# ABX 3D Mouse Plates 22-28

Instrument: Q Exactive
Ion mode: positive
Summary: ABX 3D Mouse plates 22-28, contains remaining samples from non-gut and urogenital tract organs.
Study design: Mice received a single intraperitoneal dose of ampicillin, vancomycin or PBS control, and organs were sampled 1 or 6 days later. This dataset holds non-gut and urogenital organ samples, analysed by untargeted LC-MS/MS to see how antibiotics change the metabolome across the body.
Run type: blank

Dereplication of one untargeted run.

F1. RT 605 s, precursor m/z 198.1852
198.1853:58 (C12H24NO+ precursor), 181.1010:5, 158.1540:8 (C9H20NO+), 139.0751:5, 125.0026:2, 115.9639:8, 111.0805:2, 106.0655:3, 100.0757:16 (C5H10NO+), 92.0574:3, 91.0543:100 (C7H7+), 86.0600:5 (C4H8NO+), 83.0856:3, 74.0967:16 (C4H12N+)
Annotation?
The ion is C12H24NO+. (p = 0.94)

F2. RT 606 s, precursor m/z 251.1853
177.1129:6 (C8H17O4+ (piece *CCOCCOCCOCCO)), 160.8432:4, 145.1222:7 (C8H17O2+ (piece *CCOCCOCCCC)), 133.0860:28 (C6H13O3+ (piece *CCOCCOCCO)), 101.0959:18 (C6H13O+ (piece *CCOCCCC)), 100.8710:4, 99.9174:4, 89.0598:100 (C4H9O2+ (piece *CCOCCO)), 84.9601:11, 83.9277:4, 63.9006:4, 57.0703:10 (C4H9+ (piece *CCCC)), 55.0548:10 (C4H7+)
What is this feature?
[M+H]+, C12H26O5, CCCCOCCOCCOCCOCCO, Tetraethyleneglycol monobutyl ether [level 2]

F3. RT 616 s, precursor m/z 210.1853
210.1853:100 (C13H24NO+ precursor), 186.9645:2, 151.1123:1 (C10H15O+), 146.9607:2, 140.1075:2 (C8H14NO+), 128.9510:4, 126.0916:15 (C7H12NO+), 122.0963:4 (C8H12N+), 113.0592:2, 109.1013:2 (C8H13+), 95.0856:4 (C7H11+), 81.0700:2 (C6H9+), 69.0702:1 (C5H9+), 67.0545:1 (C5H7+)
Which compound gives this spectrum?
The ion is C13H24NO+. (p = 0.96).
Possible structures for C13H23NO [M+H]+ (probability): 10% N-prop-2-ynyldecanamide, C#CCNC(=O)CCCCCCCCC; 5% SW-B, CCCCC(C)C=C(C)C=C(C)C(N)=O; 85% none of these

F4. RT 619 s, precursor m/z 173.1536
167.9511:4, 150.9412:1, 150.0141:8, 149.9405:56, 132.0811:4, 131.9298:20, 122.0190:2, 117.0911:1, 108.9139:2, 90.9033:22, 60.0530:2, 59.0496:100 (C3H7O+), 58.0737:1, 57.0704:28 (C4H9+)
What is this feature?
Likely formula C10H20O2 ([M+H]+, ion C10H21O2+). (p = 0.97).
Possible structures for C10H20O2 [M+H]+ (probability): 44% Heptanal propyleneglycol acetal, CCCCCCC1OCC(C)O1; 56% none of these

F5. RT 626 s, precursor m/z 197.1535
197.1535:41 (C12H21O2+ precursor), 179.1430:7 (C12H19O+), 115.9645:30, 114.9658:13, 113.9638:17, 109.1013:13 (C8H13+), 101.0961:13 (C6H13O+), 99.0441:34 (C5H7O2+), 97.0647:16 (C6H9O+), 95.0856:18 (C7H11+), 91.0543:100 (C7H7+), 86.0601:11, 85.0284:24 (C4H5O2+), 81.0702:12 (C6H9+)
Identity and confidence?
The ion is C12H21O2+. (p = 0.99)

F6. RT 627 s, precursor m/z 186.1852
186.1853:100 (C11H24NO+ precursor), 163.9878:2, 119.9949:1, 116.1070:48 (C6H14NO+), 105.0197:1, 91.0243:1, 88.0216:5, 85.9634:1, 83.0857:2 (C6H11+), 71.0858:11 (C5H11+), 57.0704:1
Which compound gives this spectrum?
Likely formula C11H23NO ([M+H]+, ion C11H24NO+). (p = 0.97).
Possible structures for C11H23NO [M+H]+ (probability): 12% CCC(C)CNC(=O)C(C)C(C)C (in silico); 8% N-[(2S)-2-methylbutyl]hexanamide, CCCCCC(=O)NCC(C)CC; 8% 3-methyl-N-(2-methylbutyl)pentanamide, CCC(C)CNC(=O)CC(C)CC; 7% N-pentylhexanamide, CCCCCNC(=O)CCCCC; 65% none of these

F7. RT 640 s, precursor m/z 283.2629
283.2622:100 (C18H35O2+ precursor), 231.8999:16, 135.1171:14 (C10H15+), 133.0859:18, 109.1014:30 (C8H13+), 97.1012:16 (C7H13+), 95.0855:53 (C7H11+), 89.0597:43, 83.0857:35 (C6H11+), 81.0701:30 (C6H9+), 69.0703:31 (C5H9+), 67.0546:17 (C5H7+), 57.0703:24 (C4H9+), 55.0548:14 (C4H7+)
What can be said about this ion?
Likely formula C18H34O2 ([M+H]+, ion C18H35O2+). (p = 0.80)

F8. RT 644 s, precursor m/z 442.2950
426.4035:3, 414.1559:3, 393.8959:4, 369.2048:5, 286.1512:3, 285.1480:41 (C18H21O3+), 247.1691:12 (C16H23O2+), 229.0857:18 (C14H13O3+), 219.1747:5 (C15H23O+), 191.1071:28 (C12H15O2+), 163.1117:31 (C11H15O+), 107.0491:100 (C7H7O+), 89.0597:3, 57.0704:19 (C4H9+)
Best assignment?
Likely formula C27H36O4 ([M+NH4]+, ion C27H40NO4+). (p = 0.95)

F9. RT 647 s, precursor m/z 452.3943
435.3650:17, 395.6912:5, 239.1493:23 (C10H23O6+), 177.1123:4, 172.0374:4, 133.0858:57, 89.0598:100, 85.1013:20 (C6H13+), 71.0857:33 (C5H11+), 65.9467:3, 57.0704:32 (C4H9+), 50.9843:3
Identity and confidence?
Likely formula C24H50O6 ([M+NH4]+, ion C24H54NO6+). Class: Organooxygen compounds. (p = 0.98).
Possible structures for C24H50O6 [M+NH4]+ (probability): 54% CCCCCCCCCCCCCCOCCOCCOCCOCCOCCO; 46% none of these

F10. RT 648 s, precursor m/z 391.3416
280.9791:4, 204.7756:4, 195.1227:24 (C8H19O5+), 177.1122:6, 151.0961:4 (C6H15O4+), 149.0239:16, 133.0859:39, 107.0702:7 (C4H11O3+), 89.0598:100, 85.1012:22 (C6H13+), 71.0859:32 (C5H11+), 59.0496:3, 57.0704:31 (C4H9+)
Identity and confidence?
Likely formula C22H46O5 ([M+H]+, ion C22H47O5+). Class: Organooxygen compounds. (p = 0.99).
Possible structures for C22H46O5 [M+H]+ (probability): 54% 2-[2-[2-(2-tetradecoxyethoxy)ethoxy]ethoxy]ethanol, CCCCCCCCCCCCCCOCCOCCOCCOCCO; 46% none of these

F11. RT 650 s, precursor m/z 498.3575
369.2047:6, 341.2101:8 (C22H29O3+), 285.1480:40 (C18H21O3+), 247.1693:38 (C16H23O2+), 243.8263:4, 229.0856:20 (C14H13O3+), 219.1746:46 (C15H23O+), 197.2072:4, 191.1065:22 (C12H15O2+), 169.9122:4, 163.1118:60 (C11H15O+), 107.0490:100 (C7H7O+), 83.1125:4, 57.0704:9 (C4H9+)
What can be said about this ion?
The ion is C31H48NO4+. (p = 0.98)

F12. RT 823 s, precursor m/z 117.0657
117.0656:58 (C4H9N2O2+ precursor), 100.1118:8, 100.0754:4, 85.0398:79 (C3H5N2O+), 76.9330:9, 76.0395:40 (C2H6NO2+), 75.0999:4, 75.0555:27 (C2H7N2O+), 74.0967:46, 72.0812:4, 59.9307:3, 59.0734:9, 58.0655:9 (C3H8N+), 56.0500:100 (C3H6N+)
Annotation?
The ion is C4H9N2O2+. (p = 1.00)

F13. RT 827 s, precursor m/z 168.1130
168.1120:100 (C8H14N3O+ precursor), 127.1229:44, 127.0866:41 (C6H11N2O+), 126.1023:71 (C6H12N3+), 126.0772:68, 126.0662:45 (C5H8N3O+), 125.0905:33, 125.0821:43, 117.9595:33, 110.0599:23 (C6H8NO+), 109.0760:60 (C6H9N2+), 86.0602:38 (C4H8NO+), 84.0557:25 (C3H6N3+), 59.0608:43 (C2H7N2+)
Which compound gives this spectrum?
The ion is C8H14N3O+. (p = 0.96)
